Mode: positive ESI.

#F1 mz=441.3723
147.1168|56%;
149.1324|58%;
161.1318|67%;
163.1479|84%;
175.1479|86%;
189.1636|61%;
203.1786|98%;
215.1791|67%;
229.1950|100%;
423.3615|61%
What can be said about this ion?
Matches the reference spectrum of Soyaspongenol C. Formula C30H48O2, ion [M+H]+, structure CC1(C)C=CC2(C)CCC3(C)C(=CCC4C5(C)CCC(O)C(C)(CO)C5CCC43C)C2C1. Observed at 7.3 min.
Peak assignments: 423.3615: C30H47O+ loss of H2O; 229.1950: C17H25+; 215.1791: C16H23+; 203.1786: C15H23+; 189.1636: C14H21+; 175.1479: C13H19+; 163.1479: C12H19+; 161.1318: C12H17+; 149.1324: C11H17+; 147.1168: C11H15+

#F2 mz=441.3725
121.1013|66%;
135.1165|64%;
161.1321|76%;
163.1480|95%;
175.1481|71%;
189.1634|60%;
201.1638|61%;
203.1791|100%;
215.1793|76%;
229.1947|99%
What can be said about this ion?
[M+H]+, C30H48O2, CC1(C)C=CC2(C)CCC3(C)C(=CCC4C5(C)CCC(O)C(C)(CO)C5CCC43C)C2C1, Soyaspongenol C [level 2]. Observed at 7.3 min.
Peak assignments: 229.1947: C17H25+; 215.1793: C16H23+; 203.1791: C15H23+; 201.1638: C15H21+; 189.1634: C14H21+; 175.1481: C13H19+; 163.1480: C12H19+; 161.1321: C12H17+; 135.1165: C10H15+; 121.1013: C9H13+

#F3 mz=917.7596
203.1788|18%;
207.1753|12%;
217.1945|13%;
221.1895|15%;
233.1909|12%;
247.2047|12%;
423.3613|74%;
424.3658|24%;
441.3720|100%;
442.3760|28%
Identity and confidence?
Composition C60H101O6+; not identified further. Observed at 7.3 min.
Peak assignments: 441.3720: C30H49O2+; 423.3613: C30H47O+; 247.2047: C17H27O+; 221.1895: C15H25O+; 217.1945: C16H25+; 203.1788: C15H23+

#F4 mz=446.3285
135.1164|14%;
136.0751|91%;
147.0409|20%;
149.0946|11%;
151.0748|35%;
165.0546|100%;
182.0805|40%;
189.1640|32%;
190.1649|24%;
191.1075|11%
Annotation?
Composition C27H44NO4+; not identified further. Observed at 7.7 min.
Peak assignments: 189.1640: C14H21+; 182.0805: C9H12NO3+; 165.0546: C9H9O3+; 151.0748: C9H11O2+; 136.0751: C8H10NO+; 135.1164: C10H15+

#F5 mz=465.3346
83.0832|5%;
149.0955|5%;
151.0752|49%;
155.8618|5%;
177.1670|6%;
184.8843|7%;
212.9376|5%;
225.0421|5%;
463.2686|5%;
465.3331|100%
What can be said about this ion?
Composition C29H46NaO3+; not identified further. Another ion of the same compound would help confirm this. Observed at 7.7 min.
Peak assignments: 465.3331: C29H46NaO3+ (precursor); 151.0752: C9H11O2+; 149.0955: C10H13O+

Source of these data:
Organism: Mus musculus
Instrument: impact
Material: caecum tissue
Method: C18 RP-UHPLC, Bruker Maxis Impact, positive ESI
Health: healthy
Extract: methanol-water (1:1)
Project: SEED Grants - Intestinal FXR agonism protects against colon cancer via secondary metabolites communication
